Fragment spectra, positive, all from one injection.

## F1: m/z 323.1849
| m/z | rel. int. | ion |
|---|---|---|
| 59.0496 | 320 | C3H7O+ |
| 71.0495 | 367 | C4H7O+ |
| 81.0701 | 344 | C6H9+ |
| 83.0493 | 270 | C5H7O+ |
| 87.0442 | 264 | C4H7O2+ |
| 93.0699 | 286 | C7H9+ |
| 95.0492 | 296 | C6H7O+ |
| 95.0856 | 387 | C7H11+ |
| 97.0650 | 214 | C6H9O+ |
| 99.0441 | 999 | C5H7O2+ |
| 99.0806 | 279 | C6H11O+ |
| 105.0700 | 220 | C8H9+ |
| 107.0856 | 417 | C8H11+ |
| 109.0649 | 324 | C7H9O+ |
| 109.1013 | 260 | C8H13+ |
| 111.0806 | 192 | C7H11O+ |
| 119.0856 | 213 | C9H11+ |
| 121.0647 | 209 | C8H9O+ |
| 121.1013 | 261 |  |
| 123.0806 | 374 |  |
| 125.0961 | 428 |  |
| 133.1012 | 238 |  |
| 135.0805 | 263 |  |
| 137.0963 | 275 | C9H13O+ (loss of C9H14O4) |
| 145.1014 | 219 | C11H13+ (loss of C7H14O5) |
| 149.0962 | 242 | C10H13O+ (loss of C8H14O4) |
| 153.0914 | 190 | C9H13O2+ (loss of C9H14O3) |
| 161.0960 | 248 | C11H13O+ (loss of C7H14O4) |
| 163.1119 | 248 | C11H15O+ (loss of C7H12O4) |
| 165.0911 | 518 | C10H13O2+ (loss of C8H14O3) |
| 176.0831 | 198 | C11H12O2+• |
| 191.1072 | 208 | C12H15O2+ (loss of C6H12O3) |
| 209.1174 | 316 | C12H17O3+ (loss of C6H10O2) |
| 267.1590 | 285 | C15H23O4+ (loss of C3H4O) |
| 289.1794 | 489 |  |
| 307.1895 | 408 |  |
Identity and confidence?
The ion is C18H27O5+. RT 3.8 min.

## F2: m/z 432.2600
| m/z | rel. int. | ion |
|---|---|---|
| 55.0548 | 134 | C4H7+ |
| 81.0701 | 833 | C6H9+ |
| 83.0493 | 114 | C5H7O+ |
| 83.0855 | 112 | C6H11+ |
| 93.0699 | 167 | C7H9+ |
| 95.0492 | 103 | C6H7O+ |
| 95.0855 | 178 | C7H11+ |
| 97.0649 | 91 | C6H9O+ |
| 97.1013 | 180 | C7H13+ |
| 99.0441 | 204 | C5H7O2+ |
| 101.0599 | 265 | C5H9O2+ |
| 105.0700 | 92 | C8H9+ |
| 107.0856 | 292 | C8H11+ |
| 109.0650 | 145 | C7H9O+ |
| 109.1012 | 195 | C8H13+ |
| 111.0806 | 119 | C7H11O+ |
| 119.0857 | 325 | C9H11+ |
| 121.1012 | 131 |  |
| 123.0806 | 184 |  |
| 125.0961 | 383 |  |
| 129.0546 | 148 | C6H9O3+ |
| 133.1011 | 110 |  |
| 135.0805 | 189 |  |
| 149.0963 | 236 | C10H13O+ |
| 151.0757 | 117 | C9H11O2+ |
| 153.0913 | 120 | C9H13O2+ |
| 163.1120 | 211 | C11H15O+ |
| 167.1069 | 413 | C10H15O2+ |
| 189.1122 | 357 | C9H17O4+ |
| 191.1067 | 441 | C12H15O2+ |
| 209.1173 | 999 | C12H17O3+ |
| 213.1128 | 95 | C11H17O4+ |
| 227.1282 | 296 | C12H19O4+ |
| 255.1591 | 130 | C14H23O4+ (loss of C7H15NO4) |
| 379.2108 | 106 | C21H31O6+ (loss of 2 H2O + NH3) |
| 397.2216 | 732 | C21H33O7+ (loss of H2O + NH3) |
Best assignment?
Likely formula C21H34O8 ([M+NH4]+, ion C21H38NO8+). RT 3.9 min.

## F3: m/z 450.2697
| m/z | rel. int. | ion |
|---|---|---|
| 55.0547 | 51 | C4H7+ |
| 57.0340 | 25 |  |
| 67.0546 | 49 | C5H7+ |
| 69.0338 | 26 |  |
| 79.0544 | 24 |  |
| 81.0701 | 27 |  |
| 83.0857 | 83 | C6H11+ |
| 93.0700 | 25 |  |
| 97.1012 | 345 | C7H13+ |
| 107.0856 | 91 | C8H11+ |
| 109.1012 | 21 |  |
| 125.0961 | 555 |  |
| 135.0804 | 53 |  |
| 143.1067 | 45 | C8H15O2+ |
| 153.0911 | 58 | C9H13O2+ |
| 171.1016 | 148 | C9H15O3+ |
| 189.1122 | 629 | C9H17O4+ |
| 190.1156 | 26 |  |
| 227.1280 | 828 | C12H19O4+ |
| 228.1313 | 42 |  |
| 245.1383 | 999 | C12H21O5+ |
| 246.1416 | 49 |  |
| 397.2224 | 130 | C21H33O7+ (loss of 2 H2O + NH3) |
| 415.2328 | 293 | C21H35O8+ (loss of H2O + NH3) |
| 416.2362 | 23 |  |
Best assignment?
Tentative composition C21H40NO9+. RT 3.9 min.

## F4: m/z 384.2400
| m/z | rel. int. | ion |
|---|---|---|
| 71.0496 | 202 | C4H7O+ |
| 81.0701 | 257 | C6H9+ |
| 83.0857 | 180 | C6H11+ |
| 93.0701 | 302 | C7H9+ |
| 95.0492 | 192 | C6H7O+ |
| 95.0857 | 589 | C7H11+ |
| 97.0648 | 240 | C6H9O+ |
| 97.1012 | 197 | C7H13+ |
| 99.0441 | 999 | C5H7O2+ |
| 107.0855 | 402 | C8H11+ |
| 109.0648 | 303 | C7H9O+ |
| 109.1014 | 198 | C8H13+ |
| 111.0805 | 211 | C7H11O+ |
| 119.0857 | 239 | C9H11+ |
| 121.1013 | 270 |  |
| 123.0804 | 263 |  |
| 125.0962 | 470 |  |
| 133.1013 | 255 |  |
| 135.0804 | 266 |  |
| 137.0962 | 209 | C9H13O+ |
| 139.0752 | 230 | C8H11O2+ |
| 149.0964 | 359 | C10H13O+ |
| 155.1070 | 214 | C9H15O2+ |
| 163.1117 | 195 | C11H15O+ |
| 165.0912 | 255 | C10H13O2+ |
| 167.1067 | 473 | C10H15O2+ |
| 183.1020 | 373 | C10H15O3+ |
| 193.1226 | 209 | C12H17O2+ (loss of C8H17NO4) |
| 205.1227 | 591 | C13H17O2+ (loss of C7H17NO4) |
| 209.1169 | 253 | C12H17O3+ (loss of C8H17NO3) |
| 223.1329 | 539 | C13H19O3+ (loss of C7H15NO3) |
| 267.1586 | 626 | C15H23O4+ (loss of C5H11NO2) |
| 331.1905 | 426 | C20H27O4+ (loss of 2 H2O + NH3) |
| 349.2013 | 687 | C20H29O5+ (loss of H2O + NH3) |
| 367.2103 | 277 | C20H31O6+ (loss of NH3) |
| 384.2449 | 347 |  |
Annotation?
Likely formula C20H30O6 ([M+NH4]+, ion C20H34NO6+). RT 3.9 min.

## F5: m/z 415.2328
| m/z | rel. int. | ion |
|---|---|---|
| 55.0547 | 187 | C4H7+ |
| 67.0546 | 100 | C5H7+ |
| 69.0338 | 68 | C4H5O+ |
| 69.0702 | 45 | C5H9+ |
| 79.0544 | 68 | C6H7+ |
| 81.0700 | 73 | C6H9+ |
| 83.0493 | 21 |  |
| 83.0857 | 238 | C6H11+ |
| 93.0699 | 48 | C7H9+ |
| 97.1012 | 829 | C7H13+ |
| 98.1045 | 27 |  |
| 107.0856 | 206 | C8H11+ |
| 111.0805 | 32 |  |
| 125.0961 | 999 |  |
| 126.0994 | 27 |  |
| 135.0804 | 91 |  |
| 143.1068 | 59 | C8H15O2+ |
| 153.0910 | 80 | C9H13O2+ |
| 171.1015 | 119 | C9H15O3+ |
| 189.1121 | 656 | C9H17O4+ |
| 190.1156 | 25 |  |
| 227.1280 | 399 | C12H19O4+ (loss of C9H16O4) |
| 245.1383 | 23 |  |
| 397.2224 | 81 | C21H33O7+ (loss of H2O) |
| 415.2328 | 350 | precursor |
Annotation?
The ion is C21H35O8+. RT 3.9 min.

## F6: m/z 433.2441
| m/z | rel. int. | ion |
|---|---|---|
| 55.0548 | 108 | C4H7+ |
| 57.0340 | 40 |  |
| 67.0546 | 91 | C5H7+ |
| 69.0339 | 54 | C4H5O+ |
| 69.0703 | 29 |  |
| 79.0545 | 51 | C6H7+ |
| 81.0701 | 54 | C6H9+ |
| 83.0493 | 23 |  |
| 83.0857 | 171 | C6H11+ |
| 93.0700 | 47 | C7H9+ |
| 97.1013 | 670 | C7H13+ |
| 107.0856 | 191 | C8H11+ |
| 109.1013 | 43 | C8H13+ |
| 111.0806 | 28 |  |
| 125.0962 | 960 |  |
| 126.0995 | 25 |  |
| 135.0804 | 98 |  |
| 143.1068 | 71 | C8H15O2+ |
| 153.0911 | 86 | C9H13O2+ |
| 171.1017 | 192 | C9H15O3+ |
| 189.1122 | 909 | C9H17O4+ |
| 190.1156 | 33 |  |
| 227.1281 | 999 | C12H19O4+ |
| 228.1313 | 44 |  |
| 245.1384 | 990 | C12H21O5+ (loss of C9H16O4) |
| 246.1417 | 45 |  |
| 397.2226 | 137 | C21H33O7+ (loss of 2 H2O) |
| 415.2331 | 266 | C21H35O8+ (loss of H2O) |
Which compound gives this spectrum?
Tentative composition C21H37O9+. RT 3.9 min.

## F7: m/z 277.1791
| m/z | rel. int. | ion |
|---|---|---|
| 55.0547 | 75 | C4H7+ |
| 67.0546 | 69 | C5H7+ |
| 79.0545 | 65 | C6H7+ (loss of C11H18O3) |
| 81.0701 | 116 | C6H9+ (loss of C11H16O3) |
| 93.0700 | 137 | C7H9+ (loss of C10H16O3) |
| 95.0856 | 154 | C7H11+ (loss of C10H14O3) |
| 97.0649 | 117 | C6H9O+ (loss of C11H16O2) |
| 97.1012 | 145 | C7H13+ (loss of C10H12O3) |
| 107.0855 | 158 | C8H11+ (loss of C9H14O3) |
| 109.0649 | 254 | C7H9O+ (loss of C10H16O2) |
| 109.1012 | 99 | C8H13+ (loss of C9H12O3) |
| 111.0805 | 88 | C7H11O+ (loss of C10H14O2) |
| 119.0856 | 65 | C9H11+ (loss of C8H14O3) |
| 121.0649 | 61 | C8H9O+ (loss of C9H16O2) |
| 121.1012 | 355 |  |
| 123.0804 | 456 |  |
| 125.0961 | 186 |  |
| 131.0854 | 65 | C10H11+ (loss of C7H14O3) |
| 133.1012 | 72 |  |
| 135.1167 | 103 | C10H15+ (loss of C7H10O3) |
| 139.1117 | 111 | C9H15O+ (loss of C8H10O2) |
| 147.1168 | 65 | C11H15+ (loss of C6H10O3) |
| 149.0961 | 83 | C10H13O+ (loss of C7H12O2) |
| 149.1326 | 101 | C11H17+ (loss of C6H8O3) |
| 167.1068 | 68 | C10H15O2+ (loss of C7H10O) |
| 173.1328 | 92 | C13H17+ (loss of C4H8O3) |
| 189.1121 | 67 |  |
| 213.1639 | 208 | C16H21+ (loss of CH2O2 + H2O) |
| 227.0595 | 64 |  |
| 231.1744 | 556 | C16H23O+ (loss of CH2O2) |
| 236.0987 | 350 |  |
| 245.0697 | 180 |  |
| 245.1041 | 68 |  |
| 259.1702 | 61 | C17H23O2+ (loss of H2O) |
| 263.0799 | 98 |  |
| 277.1796 | 999 | precursor |
What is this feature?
The ion is C17H25O3+. RT 4.0 min.
Chance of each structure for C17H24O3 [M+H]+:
- 0.44 13-Keto-8(14)-Podocarpen-18-oic acid, CC1(C(=O)O)CCCC2(C)C3CCC(=O)C=C3CCC12
- 0.56 none of these

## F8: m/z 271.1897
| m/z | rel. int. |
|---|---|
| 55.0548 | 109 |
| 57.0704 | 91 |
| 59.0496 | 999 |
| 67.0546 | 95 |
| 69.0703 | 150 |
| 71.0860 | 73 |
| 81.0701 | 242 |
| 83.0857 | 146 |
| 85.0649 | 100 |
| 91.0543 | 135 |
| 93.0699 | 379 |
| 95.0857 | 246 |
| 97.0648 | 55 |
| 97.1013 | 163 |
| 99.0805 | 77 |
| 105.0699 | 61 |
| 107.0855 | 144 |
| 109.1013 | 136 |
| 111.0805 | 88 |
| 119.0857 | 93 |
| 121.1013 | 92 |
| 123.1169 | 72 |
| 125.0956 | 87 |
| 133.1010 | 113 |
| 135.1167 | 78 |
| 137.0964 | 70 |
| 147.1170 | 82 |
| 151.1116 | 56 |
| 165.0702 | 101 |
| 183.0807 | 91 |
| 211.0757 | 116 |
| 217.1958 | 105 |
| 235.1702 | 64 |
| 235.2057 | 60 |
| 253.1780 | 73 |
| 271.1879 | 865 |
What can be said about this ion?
Unknown. RT 4.0 min.

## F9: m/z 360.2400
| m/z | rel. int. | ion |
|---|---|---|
| 67.0547 | 100 | C5H7+ |
| 69.0702 | 94 | C5H9+ |
| 81.0701 | 180 | C6H9+ |
| 83.0494 | 92 | C5H7O+ |
| 85.0649 | 127 | C5H9O+ |
| 93.0699 | 161 | C7H9+ |
| 95.0856 | 485 | C7H11+ |
| 97.0650 | 170 | C6H9O+ |
| 99.0440 | 164 | C5H7O2+ |
| 99.0806 | 155 | C6H11O+ |
| 105.0702 | 99 | C8H9+ |
| 107.0856 | 195 | C8H11+ |
| 109.0647 | 109 | C7H9O+ |
| 109.1013 | 173 | C8H13+ |
| 111.0806 | 150 | C7H11O+ |
| 113.0962 | 758 | C7H13O+ |
| 119.0856 | 123 | C9H11+ |
| 121.1013 | 170 |  |
| 123.0806 | 193 |  |
| 125.0600 | 103 | C7H9O2+ |
| 125.0963 | 194 |  |
| 133.1011 | 91 |  |
| 135.0804 | 98 |  |
| 135.1170 | 119 | C10H15+ |
| 137.0961 | 300 | C9H13O+ |
| 147.1168 | 92 | C11H15+ |
| 149.0963 | 93 | C10H13O+ |
| 151.0753 | 127 | C9H11O2+ |
| 153.0912 | 115 | C9H13O2+ |
| 155.1068 | 999 | C9H15O2+ |
| 191.1068 | 118 | C12H15O2+ (loss of C6H19NO4) |
| 193.1218 | 100 | C12H17O2+ (loss of C6H17NO4) |
| 209.1172 | 90 |  |
| 289.1797 | 166 | C18H25O3+ (loss of H9NO3) |
| 307.1897 | 222 | C18H27O4+ (loss of 2 H2O + NH3) |
| 325.2001 | 140 | C18H29O5+ (loss of H2O + NH3) |
Identity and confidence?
Likely formula C18H30O6 ([M+NH4]+, ion C18H34NO6+). RT 4.0 min.

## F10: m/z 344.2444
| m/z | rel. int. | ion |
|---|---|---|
| 59.0497 | 220 | C3H7O+ |
| 67.0546 | 295 | C5H7+ |
| 79.0545 | 280 | C6H7+ |
| 81.0701 | 495 | C6H9+ |
| 83.0857 | 257 | C6H11+ |
| 85.0648 | 305 | C5H9O+ |
| 93.0701 | 406 | C7H9+ |
| 95.0856 | 600 | C7H11+ |
| 97.0648 | 301 | C6H9O+ |
| 97.1014 | 300 | C7H13+ |
| 99.0442 | 291 | C5H7O2+ |
| 99.0804 | 302 | C6H11O+ |
| 105.0699 | 243 | C8H9+ |
| 107.0857 | 589 | C8H11+ |
| 109.0650 | 265 | C7H9O+ |
| 109.1014 | 440 | C8H13+ |
| 111.0804 | 309 | C7H11O+ |
| 119.0856 | 266 | C9H11+ |
| 121.1012 | 411 |  |
| 123.0806 | 321 |  |
| 123.1170 | 226 | C9H15+ |
| 125.0599 | 427 | C7H9O2+ |
| 125.0963 | 532 |  |
| 131.0858 | 228 | C10H11+ |
| 133.1013 | 384 |  |
| 135.1170 | 264 | C10H15+ |
| 137.0963 | 295 | C9H13O+ |
| 145.1012 | 266 | C11H13+ (loss of C7H21NO5) |
| 147.1167 | 282 | C11H15+ (loss of C7H19NO5) |
| 149.0968 | 225 | C10H13O+ (loss of C8H21NO4) |
| 153.0908 | 240 | C9H13O2+ (loss of C9H21NO3) |
| 155.1065 | 256 | C9H15O2+ (loss of C9H19NO3) |
| 209.1177 | 260 |  |
| 273.1846 | 333 | C18H25O2+ (loss of H9NO3) |
| 291.1954 | 999 | C18H27O3+ (loss of 2 H2O + NH3) |
| 309.2053 | 722 | C18H29O4+ (loss of H2O + NH3) |
What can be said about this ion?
Likely formula C18H30O5 ([M+NH4]+, ion C18H34NO5+). RT 4.0 min.

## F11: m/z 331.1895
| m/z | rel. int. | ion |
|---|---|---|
| 59.0497 | 68 | C3H7O+ |
| 60.0449 | 40 |  |
| 67.0547 | 44 | C5H7+ |
| 81.0701 | 156 | C6H9+ |
| 85.0650 | 48 | C5H9O+ |
| 93.0700 | 58 | C7H9+ |
| 95.0856 | 104 | C7H11+ |
| 105.0699 | 40 |  |
| 107.0857 | 84 | C8H11+ |
| 109.1014 | 57 | C8H13+ |
| 113.0961 | 54 | C7H13O+ |
| 119.0857 | 45 | C9H11+ |
| 121.1013 | 80 |  |
| 123.0805 | 42 |  |
| 133.1011 | 47 |  |
| 139.1118 | 39 |  |
| 145.0648 | 62 | C10H9O+ (loss of C10H18O3) |
| 145.1014 | 38 |  |
| 147.1167 | 47 | C11H15+ (loss of C9H12O4) |
| 149.0961 | 37 |  |
| 157.1012 | 42 | C12H13+ (loss of C8H14O4) |
| 159.1169 | 68 | C12H15+ (loss of C8H12O4) |
| 161.0961 | 45 | C11H13O+ (loss of C9H14O3) |
| 171.0808 | 77 | C12H11O+ (loss of C8H16O3) |
| 175.1117 | 51 | C12H15O+ (loss of C8H12O3) |
| 203.1068 | 999 | C13H15O2+ (loss of C7H12O2) |
| 204.1105 | 49 |  |
| 215.1070 | 75 | C14H15O2+ (loss of C6H12O2) |
| 227.1435 | 60 | C16H19O+ (loss of C4H8O3) |
| 267.1740 | 56 | C19H23O+ (loss of CH2O2 + H2O) |
| 277.2162 | 85 |  |
| 285.1848 | 85 | C19H25O2+ (loss of CH2O2) |
| 295.2316 | 54 |  |
| 313.1792 | 70 | C20H25O3+ (loss of H2O) |
| 313.2162 | 75 |  |
| 331.1900 | 927 | precursor |
What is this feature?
The ion is C20H27O4+. Likely class: Prenol lipids. RT 4.0 min.

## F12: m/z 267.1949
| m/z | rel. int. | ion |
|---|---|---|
| 57.0704 | 578 | C4H9+ |
| 59.0497 | 848 | C3H7O+ |
| 67.0548 | 399 | C5H7+ |
| 69.0704 | 524 | C5H9+ (loss of C11H18O3) |
| 81.0700 | 811 | C6H9+ (loss of C10H18O3) |
| 85.0650 | 456 | C5H9O+ (loss of C11H18O2) |
| 93.0700 | 710 | C7H9+ (loss of C9H18O3) |
| 95.0856 | 816 | C7H11+ (loss of C9H16O3) |
| 97.0649 | 458 | C6H9O+ (loss of C10H18O2) |
| 99.0441 | 657 | C5H7O2+ (loss of C11H20O) |
| 99.0807 | 447 | C6H11O+ (loss of C10H16O2) |
| 105.0699 | 437 | C8H9+ (loss of C8H18O3) |
| 107.0857 | 926 | C8H11+ (loss of C8H16O3) |
| 109.0649 | 637 | C7H9O+ (loss of C9H18O2) |
| 109.1012 | 446 | C8H13+ (loss of C8H14O3) |
| 111.0807 | 459 | C7H11O+ (loss of C9H16O2) |
| 119.0856 | 545 | C9H11+ (loss of C7H16O3) |
| 121.1012 | 757 |  |
| 123.0805 | 807 |  |
| 125.0963 | 447 |  |
| 133.1012 | 530 |  |
| 135.1166 | 436 | C10H15+ (loss of C6H12O3) |
| 137.0965 | 399 | C9H13O+ (loss of C7H14O2) |
| 139.1120 | 426 | C9H15O+ (loss of C7H12O2) |
| 145.1012 | 454 | C11H13+ (loss of C5H14O3) |
| 147.1171 | 498 | C11H15+ (loss of C5H12O3) |
| 149.0965 | 477 | C10H13O+ (loss of C6H14O2) |
| 165.0913 | 393 | C10H13O2+ (loss of C6H14O) |
| 167.1068 | 399 | C10H15O2+ (loss of C6H12O) |
| 181.1223 | 487 | C11H17O2+ (loss of C5H10O) |
| 203.0835 | 664 |  |
| 209.1177 | 816 | C12H17O3+ (loss of C4H10) |
| 231.1384 | 548 |  |
| 249.1482 | 712 |  |
| 249.1852 | 999 | C16H25O2+ (loss of H2O) |
| 267.1952 | 519 | precursor |
What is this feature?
The ion is C16H27O3+. RT 4.0 min.

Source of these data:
Organism or sample type: Homo sapiens
Instrument: Q Exactive
Study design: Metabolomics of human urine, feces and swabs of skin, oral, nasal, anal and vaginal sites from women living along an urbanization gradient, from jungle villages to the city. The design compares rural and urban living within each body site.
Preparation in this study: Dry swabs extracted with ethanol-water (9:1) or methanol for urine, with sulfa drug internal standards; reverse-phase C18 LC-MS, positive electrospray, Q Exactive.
Material: arm skin
Clinical group: healthy
Method: C18 positive ESI, Q Exactive
Extract: ethanol-water (9:1)
Data set: Amerindians UrbanizationGradient
